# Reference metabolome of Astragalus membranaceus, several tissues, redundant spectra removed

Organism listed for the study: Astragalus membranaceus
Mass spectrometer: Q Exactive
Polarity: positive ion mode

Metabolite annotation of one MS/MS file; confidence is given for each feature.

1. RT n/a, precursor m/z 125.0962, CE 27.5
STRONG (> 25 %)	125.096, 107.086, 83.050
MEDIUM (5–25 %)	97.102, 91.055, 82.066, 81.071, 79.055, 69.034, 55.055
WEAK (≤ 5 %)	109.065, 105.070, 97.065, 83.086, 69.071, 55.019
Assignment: Ion formula C8H13O+; adduct and structure open.
Peaks: 55.019 C3H3O+ (C5H10 lost); 55.055 C4H7+ (C4H6O lost); 69.034 C4H5O+ (C4H8 lost); 69.071 C5H9+ (C3H4O lost); 79.055 C6H7+ (C2H6O lost); 81.071 C6H9+ (C2H4O lost); 83.050 C5H7O+ (C3H6 lost); 83.086 C6H11+ (C2H2O lost); 91.055 C7H7+ (CH6O lost); 97.065 C6H9O+ (C2H4 lost); 97.102 C7H13+ (CO lost); 107.086 C8H11+ (H2O lost); 109.065 C7H9O+ (CH4 lost); 125.096 C8H13O+ precursor

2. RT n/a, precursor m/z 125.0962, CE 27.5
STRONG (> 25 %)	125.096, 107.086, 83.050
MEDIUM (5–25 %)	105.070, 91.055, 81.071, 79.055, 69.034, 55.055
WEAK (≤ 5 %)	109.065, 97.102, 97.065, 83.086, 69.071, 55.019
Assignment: Likely formula C8H12O ([M+H]+, ion C8H13O+). Likely class: Organooxygen compounds.
Possible structures for C8H12O [M+H]+ (probability): 2,4-dimethylcyclohex-2-en-1-one, CC1=CC(C)CCC1=O (0.11); 3,4-dimethylcyclohex-2-en-1-one, CC1=CC(=O)CCC1C (0.07); 1-(5-methylcyclopenten-1-yl)ethanone, CC(=O)C1=CCCC1C (0.03); 2,3-Dimethyl-2-cyclohexen-1-one, CC1=C(C)C(=O)CCC1 (0.03); not listed (0.76)
Peaks: 55.019 C3H3O+ (C5H10 lost); 55.055 C4H7+ (C4H6O lost); 69.034 C4H5O+ (C4H8 lost); 69.071 C5H9+ (C3H4O lost); 79.055 C6H7+ (C2H6O lost); 81.071 C6H9+ (C2H4O lost); 83.050 C5H7O+ (C3H6 lost); 83.086 C6H11+ (C2H2O lost); 91.055 C7H7+ (CH6O lost); 97.065 C6H9O+ (C2H4 lost); 97.102 C7H13+ (CO lost); 107.086 C8H11+ (H2O lost); 109.065 C7H9O+ (CH4 lost); 125.096 C8H13O+ precursor

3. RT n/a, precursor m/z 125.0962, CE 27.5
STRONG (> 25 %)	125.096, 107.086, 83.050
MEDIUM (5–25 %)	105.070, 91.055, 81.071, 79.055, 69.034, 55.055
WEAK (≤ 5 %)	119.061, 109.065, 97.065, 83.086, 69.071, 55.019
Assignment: Ion formula C8H13O+; adduct and structure open.
Peaks: 55.019 C3H3O+ (C5H10 lost); 55.055 C4H7+ (C4H6O lost); 69.034 C4H5O+ (C4H8 lost); 69.071 C5H9+ (C3H4O lost); 79.055 C6H7+ (C2H6O lost); 81.071 C6H9+ (C2H4O lost); 83.050 C5H7O+ (C3H6 lost); 83.086 C6H11+ (C2H2O lost); 91.055 C7H7+ (CH6O lost); 97.065 C6H9O+ (C2H4 lost); 107.086 C8H11+ (H2O lost); 109.065 C7H9O+ (CH4 lost); 125.096 C8H13O+ precursor

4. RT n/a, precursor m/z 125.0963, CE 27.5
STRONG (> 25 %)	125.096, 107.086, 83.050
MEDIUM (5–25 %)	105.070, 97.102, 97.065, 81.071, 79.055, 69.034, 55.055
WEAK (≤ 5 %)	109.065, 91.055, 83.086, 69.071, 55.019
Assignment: Ion formula C8H13O+; adduct and structure open.
Peaks: 55.019 C3H3O+ (C5H10 lost); 55.055 C4H7+ (C4H6O lost); 69.034 C4H5O+ (C4H8 lost); 69.071 C5H9+ (C3H4O lost); 79.055 C6H7+ (C2H6O lost); 81.071 C6H9+ (C2H4O lost); 83.050 C5H7O+ (C3H6 lost); 83.086 C6H11+ (C2H2O lost); 91.055 C7H7+ (CH6O lost); 97.065 C6H9O+ (C2H4 lost); 97.102 C7H13+ (CO lost); 107.086 C8H11+ (H2O lost); 109.065 C7H9O+ (CH4 lost); 125.096 C8H13O+ precursor

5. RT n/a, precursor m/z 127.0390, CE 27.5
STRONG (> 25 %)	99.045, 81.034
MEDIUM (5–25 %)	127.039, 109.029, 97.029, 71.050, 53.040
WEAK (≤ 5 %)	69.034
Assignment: Ion formula C6H7O3+; adduct and structure open.
Peaks: 53.040 C4H5+ (C2H2O3 lost); 69.034 C4H5O+ (C2H2O2 lost); 71.050 C4H7O+ (C2O2 lost); 81.034 C5H5O+ (CH2O2 lost); 97.029 C5H5O2+ (CH2O lost); 99.045 C5H7O2+ (CO lost); 109.029 C6H5O2+ (H2O lost); 127.039 C6H7O3+ precursor

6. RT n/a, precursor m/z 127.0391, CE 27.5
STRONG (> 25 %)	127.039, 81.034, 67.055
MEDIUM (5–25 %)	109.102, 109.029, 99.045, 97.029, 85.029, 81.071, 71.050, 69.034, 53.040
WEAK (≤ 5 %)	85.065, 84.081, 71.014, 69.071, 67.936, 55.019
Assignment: Ion formula C6H7O3+; adduct and structure open.
Peaks: 53.040 C4H5+ (C2H2O3 lost); 55.019 C3H3O+ (C3H4O2 lost); 69.034 C4H5O+ (C2H2O2 lost); 71.014 C3H3O2+ (C3H4O lost); 71.050 C4H7O+ (C2O2 lost); 81.034 C5H5O+ (CH2O2 lost); 85.029 C4H5O2+ (C2H2O lost); 97.029 C5H5O2+ (CH2O lost); 99.045 C5H7O2+ (CO lost); 109.029 C6H5O2+ (H2O lost); 127.039 C6H7O3+ precursor

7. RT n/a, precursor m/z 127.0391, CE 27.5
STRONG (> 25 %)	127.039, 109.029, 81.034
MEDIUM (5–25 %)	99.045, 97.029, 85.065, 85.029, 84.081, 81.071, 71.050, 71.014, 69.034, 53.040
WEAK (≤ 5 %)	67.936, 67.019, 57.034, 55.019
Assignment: Ion formula C6H7O3+; adduct and structure open.
Peaks: 53.040 C4H5+ (C2H2O3 lost); 55.019 C3H3O+ (C3H4O2 lost); 57.034 C3H5O+ (C3H2O2 lost); 67.019 C4H3O+ (C2H4O2 lost); 69.034 C4H5O+ (C2H2O2 lost); 71.014 C3H3O2+ (C3H4O lost); 71.050 C4H7O+ (C2O2 lost); 81.034 C5H5O+ (CH2O2 lost); 85.029 C4H5O2+ (C2H2O lost); 97.029 C5H5O2+ (CH2O lost); 99.045 C5H7O2+ (CO lost); 109.029 C6H5O2+ (H2O lost); 127.039 C6H7O3+ precursor

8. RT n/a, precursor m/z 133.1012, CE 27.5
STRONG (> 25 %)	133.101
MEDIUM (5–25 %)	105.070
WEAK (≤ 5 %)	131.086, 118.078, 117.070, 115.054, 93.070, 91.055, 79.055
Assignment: Ion formula C10H13+; adduct and structure open.
Peaks: 79.055 C6H7+ (C4H6 lost); 91.055 C7H7+ (C3H6 lost); 93.070 C7H9+ (C3H4 lost); 105.070 C8H9+ (C2H4 lost); 117.070 C9H9+ (CH4 lost); 118.078 C9H10+•; 133.101 C10H13+ precursor

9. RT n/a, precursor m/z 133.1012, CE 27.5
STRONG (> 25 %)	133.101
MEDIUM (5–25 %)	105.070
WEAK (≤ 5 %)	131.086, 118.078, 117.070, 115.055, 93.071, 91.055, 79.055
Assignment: Ion formula C10H13+; adduct and structure open.
Peaks: 79.055 C6H7+ (C4H6 lost); 91.055 C7H7+ (C3H6 lost); 93.071 C7H9+ (C3H4 lost); 105.070 C8H9+ (C2H4 lost); 117.070 C9H9+ (CH4 lost); 118.078 C9H10+•; 133.101 C10H13+ precursor

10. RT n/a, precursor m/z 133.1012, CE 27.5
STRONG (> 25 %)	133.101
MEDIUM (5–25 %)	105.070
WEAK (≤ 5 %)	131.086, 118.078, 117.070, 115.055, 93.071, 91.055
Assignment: Ion formula C10H13+; adduct and structure open.
Peaks: 91.055 C7H7+ (C3H6 lost); 93.071 C7H9+ (C3H4 lost); 105.070 C8H9+ (C2H4 lost); 117.070 C9H9+ (CH4 lost); 133.101 C10H13+ precursor

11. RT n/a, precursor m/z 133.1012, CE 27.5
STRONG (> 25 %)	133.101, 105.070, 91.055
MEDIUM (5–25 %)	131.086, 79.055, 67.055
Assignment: Ion formula C10H13+; adduct and structure open.
Peaks: 67.055 C5H7+ (C5H6 lost); 79.055 C6H7+ (C4H6 lost); 91.055 C7H7+ (C3H6 lost); 105.070 C8H9+ (C2H4 lost); 133.101 C10H13+ precursor

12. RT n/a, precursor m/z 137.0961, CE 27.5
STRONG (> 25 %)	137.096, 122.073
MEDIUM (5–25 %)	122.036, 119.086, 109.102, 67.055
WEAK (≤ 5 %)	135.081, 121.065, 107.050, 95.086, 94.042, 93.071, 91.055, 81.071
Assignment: Ion formula C9H13O+; adduct and structure open.
Peaks: 67.055 C5H7+ (C4H6O lost); 81.071 C6H9+ (C3H4O lost); 91.055 C7H7+ (C2H6O lost); 93.071 C7H9+ (C2H4O lost); 95.086 C7H11+ (C2H2O lost); 107.050 C7H7O+ (C2H6 lost); 109.102 C8H13+ (CO lost); 119.086 C9H11+ (H2O lost); 121.065 C8H9O+ (CH4 lost); 122.073 C8H10O+•; 137.096 C9H13O+ precursor

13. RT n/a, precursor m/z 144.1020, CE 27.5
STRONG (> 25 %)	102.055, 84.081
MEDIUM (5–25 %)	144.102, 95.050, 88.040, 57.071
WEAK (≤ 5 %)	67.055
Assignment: Ion formula C7H14NO2+; adduct and structure open.
Peaks: 57.071 C4H9+ (C3H5NO2 lost); 67.055 C5H7+ (C2H7NO2 lost); 84.081 C5H10N+ (C2H4O2 lost); 88.040 C3H6NO2+ (C4H8 lost); 95.050 C6H7O+ (CH7NO lost); 102.055 C4H8NO2+ (C3H6 lost); 144.102 C7H14NO2+ precursor

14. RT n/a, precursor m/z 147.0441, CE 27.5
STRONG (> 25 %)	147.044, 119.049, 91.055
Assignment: Ion formula C9H7O2+; adduct and structure open.
Peaks: 91.055 C7H7+ (C2O2 lost); 119.049 C8H7O+ (CO lost); 147.044 C9H7O2+ precursor

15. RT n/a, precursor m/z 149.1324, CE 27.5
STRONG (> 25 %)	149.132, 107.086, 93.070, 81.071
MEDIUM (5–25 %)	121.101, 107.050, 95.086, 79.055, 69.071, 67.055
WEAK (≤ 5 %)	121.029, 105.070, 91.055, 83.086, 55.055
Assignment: Ion formula C11H17+; adduct and structure open.
Peaks: 55.055 C4H7+ (C7H10 lost); 67.055 C5H7+ (C6H10 lost); 69.071 C5H9+ (C6H8 lost); 79.055 C6H7+ (C5H10 lost); 81.071 C6H9+ (C5H8 lost); 83.086 C6H11+ (C5H6 lost); 91.055 C7H7+ (C4H10 lost); 93.070 C7H9+ (C4H8 lost); 95.086 C7H11+ (C4H6 lost); 105.070 C8H9+ (C3H8 lost); 107.086 C8H11+ (C3H6 lost); 121.101 C9H13+ (C2H4 lost); 149.132 C11H17+ precursor

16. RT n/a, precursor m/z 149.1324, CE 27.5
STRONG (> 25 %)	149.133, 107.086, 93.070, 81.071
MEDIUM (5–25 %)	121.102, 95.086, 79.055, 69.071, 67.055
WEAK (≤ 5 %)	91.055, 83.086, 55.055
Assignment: Ion formula C11H17+; adduct and structure open.
Peaks: 55.055 C4H7+ (C7H10 lost); 67.055 C5H7+ (C6H10 lost); 69.071 C5H9+ (C6H8 lost); 79.055 C6H7+ (C5H10 lost); 81.071 C6H9+ (C5H8 lost); 83.086 C6H11+ (C5H6 lost); 91.055 C7H7+ (C4H10 lost); 93.070 C7H9+ (C4H8 lost); 95.086 C7H11+ (C4H6 lost); 107.086 C8H11+ (C3H6 lost); 121.102 C9H13+ (C2H4 lost); 149.133 C11H17+ precursor

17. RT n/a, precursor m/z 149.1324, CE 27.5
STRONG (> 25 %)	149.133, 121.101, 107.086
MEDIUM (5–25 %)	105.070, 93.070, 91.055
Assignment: Ion formula C11H17+; adduct and structure open.
Peaks: 91.055 C7H7+ (C4H10 lost); 93.070 C7H9+ (C4H8 lost); 105.070 C8H9+ (C3H8 lost); 107.086 C8H11+ (C3H6 lost); 121.101 C9H13+ (C2H4 lost); 149.133 C11H17+ precursor

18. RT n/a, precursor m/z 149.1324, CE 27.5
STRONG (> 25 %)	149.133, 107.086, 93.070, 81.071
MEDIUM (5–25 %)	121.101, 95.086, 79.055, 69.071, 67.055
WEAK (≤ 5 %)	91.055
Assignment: Ion formula C11H17+; adduct and structure open.
Peaks: 67.055 C5H7+ (C6H10 lost); 69.071 C5H9+ (C6H8 lost); 79.055 C6H7+ (C5H10 lost); 81.071 C6H9+ (C5H8 lost); 91.055 C7H7+ (C4H10 lost); 93.070 C7H9+ (C4H8 lost); 95.086 C7H11+ (C4H6 lost); 107.086 C8H11+ (C3H6 lost); 121.101 C9H13+ (C2H4 lost); 149.133 C11H17+ precursor

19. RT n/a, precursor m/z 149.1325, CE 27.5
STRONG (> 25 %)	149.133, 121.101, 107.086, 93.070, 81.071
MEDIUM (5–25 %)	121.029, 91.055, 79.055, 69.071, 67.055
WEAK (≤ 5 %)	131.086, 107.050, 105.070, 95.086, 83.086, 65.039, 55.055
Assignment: Ion formula C11H17+; adduct and structure open.
Peaks: 55.055 C4H7+ (C7H10 lost); 65.039 C5H5+ (C6H12 lost); 67.055 C5H7+ (C6H10 lost); 69.071 C5H9+ (C6H8 lost); 79.055 C6H7+ (C5H10 lost); 81.071 C6H9+ (C5H8 lost); 83.086 C6H11+ (C5H6 lost); 91.055 C7H7+ (C4H10 lost); 93.070 C7H9+ (C4H8 lost); 95.086 C7H11+ (C4H6 lost); 105.070 C8H9+ (C3H8 lost); 107.086 C8H11+ (C3H6 lost); 121.101 C9H13+ (C2H4 lost); 149.133 C11H17+ precursor

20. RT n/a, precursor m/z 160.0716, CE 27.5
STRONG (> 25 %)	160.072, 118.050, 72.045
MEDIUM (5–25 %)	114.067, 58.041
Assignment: Likely formula C5H9N3O3 ([M+H]+, ion C5H10N3O3+).
Peaks: 72.045 C3H6NO+ (C2H4N2O2 lost); 114.067 C4H8N3O+ (CH2O2 lost); 118.050 C4H8NO3+ (CH2N2 lost); 160.072 C5H10N3O3+ precursor

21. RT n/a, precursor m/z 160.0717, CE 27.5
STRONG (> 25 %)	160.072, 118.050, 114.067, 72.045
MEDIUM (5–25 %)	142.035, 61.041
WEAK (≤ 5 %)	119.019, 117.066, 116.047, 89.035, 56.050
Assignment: Likely formula C5H9N3O3 ([M+H]+, ion C5H10N3O3+). Likely class: Carboxylic acids and derivatives.
Possible structures for C5H9N3O3 [M+H]+ (probability): 3-imino-1,2,4-oxadiazepane-5-carboxylic acid, N=C1NOCCC(C(=O)O)N1 (0.21); not listed (0.79)
Peaks: 56.050 C3H6N+ (C2H4N2O3 lost); 72.045 C3H6NO+ (C2H4N2O2 lost); 89.035 C2H5N2O2+ (C3H5NO lost); 114.067 C4H8N3O+ (CH2O2 lost); 117.066 C4H9N2O2+ (HNCO lost); 118.050 C4H8NO3+ (CH2N2 lost); 160.072 C5H10N3O3+ precursor

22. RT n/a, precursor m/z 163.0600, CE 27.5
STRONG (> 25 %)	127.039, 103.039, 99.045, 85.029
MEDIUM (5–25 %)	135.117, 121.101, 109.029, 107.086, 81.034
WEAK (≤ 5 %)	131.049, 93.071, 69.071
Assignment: Ion formula C6H11O5+; adduct and structure open.
Peaks: 81.034 C5H5O+ (CH6O4 lost); 85.029 C4H5O2+ (C2H6O3 lost); 99.045 C5H7O2+ (CH2O2 + H2O lost); 103.039 C4H7O3+ (C2H4O2 lost); 109.029 C6H5O2+ (3 H2O lost); 127.039 C6H7O3+ (2 H2O lost)

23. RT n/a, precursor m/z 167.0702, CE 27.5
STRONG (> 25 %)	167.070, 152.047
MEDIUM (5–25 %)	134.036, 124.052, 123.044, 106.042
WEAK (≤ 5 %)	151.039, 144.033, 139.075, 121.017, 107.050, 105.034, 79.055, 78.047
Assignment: Ion formula C9H11O3+; adduct and structure open.
Peaks: 78.047 C6H6+•; 79.055 C6H7+ (C3H4O3 lost); 105.034 C7H5O+ (C2H6O2 lost); 106.042 C7H6O+•; 107.050 C7H7O+ (C2H4O2 lost); 123.044 C7H7O2+ (C2H4O lost); 124.052 C7H8O2+•; 134.036 C8H6O2+•; 139.075 C8H11O2+ (CO lost); 151.039 C8H7O3+ (CH4 lost); 152.047 C8H8O3+•; 167.070 C9H11O3+ precursor

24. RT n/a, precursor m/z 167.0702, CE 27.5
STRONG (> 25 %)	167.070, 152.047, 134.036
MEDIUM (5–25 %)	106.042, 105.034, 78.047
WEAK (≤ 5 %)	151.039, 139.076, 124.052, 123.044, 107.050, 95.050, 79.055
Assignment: Ion formula C9H11O3+; adduct and structure open.
Peaks: 78.047 C6H6+•; 79.055 C6H7+ (C3H4O3 lost); 95.050 C6H7O+ (C3H4O2 lost); 105.034 C7H5O+ (C2H6O2 lost); 106.042 C7H6O+•; 107.050 C7H7O+ (C2H4O2 lost); 123.044 C7H7O2+ (C2H4O lost); 124.052 C7H8O2+•; 134.036 C8H6O2+•; 139.076 C8H11O2+ (CO lost); 151.039 C8H7O3+ (CH4 lost); 152.047 C8H8O3+•; 167.070 C9H11O3+ precursor

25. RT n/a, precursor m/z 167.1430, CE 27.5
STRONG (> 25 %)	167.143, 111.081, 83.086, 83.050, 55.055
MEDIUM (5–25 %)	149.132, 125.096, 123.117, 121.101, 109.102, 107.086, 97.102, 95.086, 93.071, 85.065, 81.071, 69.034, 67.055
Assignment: Likely formula C11H18O ([M+H]+, ion C11H19O+).
Peaks: 55.055 C4H7+ (C7H12O lost); 67.055 C5H7+ (C6H12O lost); 69.034 C4H5O+ (C7H14 lost); 81.071 C6H9+ (C5H10O lost); 83.050 C5H7O+ (C6H12 lost); 83.086 C6H11+ (C5H8O lost); 85.065 C5H9O+ (C6H10 lost); 93.071 C7H9+ (C4H10O lost); 95.086 C7H11+ (C4H8O lost); 97.102 C7H13+ (C4H6O lost); 107.086 C8H11+ (C3H8O lost); 109.102 C8H13+ (C3H6O lost); 111.081 C7H11O+ (C4H8 lost); 121.101 C9H13+ (C2H6O lost); 123.117 C9H15+ (C2H4O lost); 125.096 C8H13O+ (C3H6 lost); 149.132 C11H17+ (H2O lost); 167.143 C11H19O+ precursor

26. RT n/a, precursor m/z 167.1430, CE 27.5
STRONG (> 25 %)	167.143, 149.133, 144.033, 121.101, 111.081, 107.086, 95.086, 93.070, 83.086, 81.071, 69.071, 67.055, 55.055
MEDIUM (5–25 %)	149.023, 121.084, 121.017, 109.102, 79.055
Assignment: Ion formula C11H19O+; adduct and structure open.
Peaks: 55.055 C4H7+ (C7H12O lost); 67.055 C5H7+ (C6H12O lost); 69.071 C5H9+ (C6H10O lost); 79.055 C6H7+ (C5H12O lost); 81.071 C6H9+ (C5H10O lost); 83.086 C6H11+ (C5H8O lost); 93.070 C7H9+ (C4H10O lost); 95.086 C7H11+ (C4H8O lost); 107.086 C8H11+ (C3H8O lost); 109.102 C8H13+ (C3H6O lost); 111.081 C7H11O+ (C4H8 lost); 121.101 C9H13+ (C2H6O lost); 149.133 C11H17+ (H2O lost); 167.143 C11H19O+ precursor

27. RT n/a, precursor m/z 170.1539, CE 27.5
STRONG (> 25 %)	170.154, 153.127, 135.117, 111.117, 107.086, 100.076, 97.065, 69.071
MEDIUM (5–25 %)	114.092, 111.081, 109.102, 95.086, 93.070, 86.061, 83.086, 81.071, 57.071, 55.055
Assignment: Ion formula C10H20NO+; adduct and structure open.
Peaks: 55.055 C4H7+ (C6H13NO lost); 57.071 C4H9+ (C6H11NO lost); 69.071 C5H9+ (C5H11NO lost); 81.071 C6H9+ (C4H11NO lost); 83.086 C6H11+ (C4H9NO lost); 86.061 C4H8NO+ (C6H12 lost); 93.070 C7H9+ (C3H11NO lost); 95.086 C7H11+ (C3H9NO lost); 97.065 C6H9O+ (C4H11N lost); 100.076 C5H10NO+ (C5H10 lost); 107.086 C8H11+ (C2H9NO lost); 109.102 C8H13+ (C2H7NO lost); 111.081 C7H11O+ (C3H9N lost); 111.117 C8H15+ (C2H5NO lost); 114.092 C6H12NO+ (C4H8 lost); 135.117 C10H15+ (H2O + NH3 lost); 153.127 C10H17O+ (NH3 lost); 170.154 C10H20NO+ precursor

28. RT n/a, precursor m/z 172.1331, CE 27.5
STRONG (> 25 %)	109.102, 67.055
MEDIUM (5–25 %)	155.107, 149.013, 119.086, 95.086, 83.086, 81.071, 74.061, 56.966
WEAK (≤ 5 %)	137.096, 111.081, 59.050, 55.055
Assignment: Ion formula C9H18NO2+; adduct and structure open.
Peaks: 55.055 C4H7+ (C5H11NO2 lost); 59.050 C3H7O+ (C6H11NO lost); 67.055 C5H7+ (C4H11NO2 lost); 81.071 C6H9+ (C3H9NO2 lost); 83.086 C6H11+ (C3H7NO2 lost); 95.086 C7H11+ (C2H7NO2 lost); 109.102 C8H13+ (CH5NO2 lost); 111.081 C7H11O+ (C2H7NO lost); 119.086 C9H11+ (2 H2O + NH3 lost); 137.096 C9H13O+ (H2O + NH3 lost); 155.107 C9H15O2+ (NH3 lost)

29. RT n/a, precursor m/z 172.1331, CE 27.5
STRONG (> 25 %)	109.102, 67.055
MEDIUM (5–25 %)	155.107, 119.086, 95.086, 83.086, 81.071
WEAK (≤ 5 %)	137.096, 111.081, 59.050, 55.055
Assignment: Ion formula C9H18NO2+; adduct and structure open.
Peaks: 55.055 C4H7+ (C5H11NO2 lost); 59.050 C3H7O+ (C6H11NO lost); 67.055 C5H7+ (C4H11NO2 lost); 81.071 C6H9+ (C3H9NO2 lost); 83.086 C6H11+ (C3H7NO2 lost); 95.086 C7H11+ (C2H7NO2 lost); 109.102 C8H13+ (CH5NO2 lost); 111.081 C7H11O+ (C2H7NO lost); 119.086 C9H11+ (2 H2O + NH3 lost); 137.096 C9H13O+ (H2O + NH3 lost); 155.107 C9H15O2+ (NH3 lost)
